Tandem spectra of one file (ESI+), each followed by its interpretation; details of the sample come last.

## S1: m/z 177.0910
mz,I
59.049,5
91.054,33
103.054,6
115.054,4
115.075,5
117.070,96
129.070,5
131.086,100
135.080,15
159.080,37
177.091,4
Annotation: The ion is C11H13O2+. Retention 171 s.
Peak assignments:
59.049: C3H7O+
91.054: C7H7+
103.054: C8H7+
115.054: C9H7+
117.070: C9H9+
129.070: C10H9+
131.086: C10H11+
135.080: C9H11O+
159.080: C11H11O+
177.091: C11H13O2+ (precursor)

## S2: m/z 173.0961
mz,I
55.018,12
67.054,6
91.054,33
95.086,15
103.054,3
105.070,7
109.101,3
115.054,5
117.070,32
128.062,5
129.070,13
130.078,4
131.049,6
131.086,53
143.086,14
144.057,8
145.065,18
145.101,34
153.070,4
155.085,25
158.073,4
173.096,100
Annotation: The ion is C12H13O+. Retention 172 s.
Peak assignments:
55.018: C3H3O+
67.054: C5H7+
91.054: C7H7+
103.054: C8H7+
105.070: C8H9+
115.054: C9H7+
117.070: C9H9+
129.070: C10H9+
131.049: C9H7O+
131.086: C10H11+
143.086: C11H11+
144.057: C10H8O+•
145.065: C10H9O+
145.101: C11H13+
155.085: C12H11+
173.096: C12H13O+ (precursor)

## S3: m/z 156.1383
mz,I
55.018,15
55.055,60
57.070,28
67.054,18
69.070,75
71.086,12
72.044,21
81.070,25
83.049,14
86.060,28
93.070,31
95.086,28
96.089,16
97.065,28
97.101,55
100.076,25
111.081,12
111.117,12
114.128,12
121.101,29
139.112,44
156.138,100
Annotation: The ion is C9H18NO+. Retention 172 s.
Peak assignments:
55.018: C3H3O+
55.055: C4H7+
57.070: C4H9+
67.054: C5H7+
69.070: C5H9+
71.086: C5H11+
72.044: C3H6NO+
81.070: C6H9+
83.049: C5H7O+
86.060: C4H8NO+
93.070: C7H9+
95.086: C7H11+
97.065: C6H9O+
97.101: C7H13+
100.076: C5H10NO+
111.081: C7H11O+
111.117: C8H15+
114.128: C7H16N+
121.101: C9H13+
139.112: C9H15O+
156.138: C9H18NO+ (precursor)

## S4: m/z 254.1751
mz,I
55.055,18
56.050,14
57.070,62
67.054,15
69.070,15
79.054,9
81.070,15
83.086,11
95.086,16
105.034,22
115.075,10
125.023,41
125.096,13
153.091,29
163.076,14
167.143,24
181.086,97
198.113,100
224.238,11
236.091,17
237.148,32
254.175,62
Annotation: The ion is C14H24NO3+. Retention 173 s.
Peak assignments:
55.055: C4H7+
56.050: C3H6N+
57.070: C4H9+
67.054: C5H7+
69.070: C5H9+
79.054: C6H7+
81.070: C6H9+
83.086: C6H11+
95.086: C7H11+
105.034: C7H5O+
115.075: C6H11O2+
125.023: C6H5O3+
125.096: C8H13O+
153.091: C9H13O2+
167.143: C11H19O+
181.086: C10H13O3+
198.113: C10H16NO3+
237.148: C14H21O3+
254.175: C14H24NO3+ (precursor)

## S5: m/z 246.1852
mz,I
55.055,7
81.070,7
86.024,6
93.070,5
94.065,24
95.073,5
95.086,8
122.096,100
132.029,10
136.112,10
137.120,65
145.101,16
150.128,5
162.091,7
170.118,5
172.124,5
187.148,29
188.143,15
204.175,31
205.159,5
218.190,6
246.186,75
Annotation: C16H24NO+; most likely C16H23NO as [M+H]+. No structure assigned. Retention 174 s.
Peak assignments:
55.055: C4H7+
81.070: C6H9+
93.070: C7H9+
94.065: C6H8N+
95.086: C7H11+
122.096: C8H12N+
136.112: C9H14N+
145.101: C11H13+
150.128: C10H16N+
162.091: C10H12NO+
187.148: C14H19+
188.143: C13H18N+
204.175: C14H22N+
205.159: C14H21O+
218.190: C15H24N+
246.186: C16H24NO+ (precursor)

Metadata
Instrument: Q Exactive
Run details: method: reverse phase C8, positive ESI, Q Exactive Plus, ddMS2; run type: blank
Dataset: Mice GIMap Large-Intestine Positive
MassIVE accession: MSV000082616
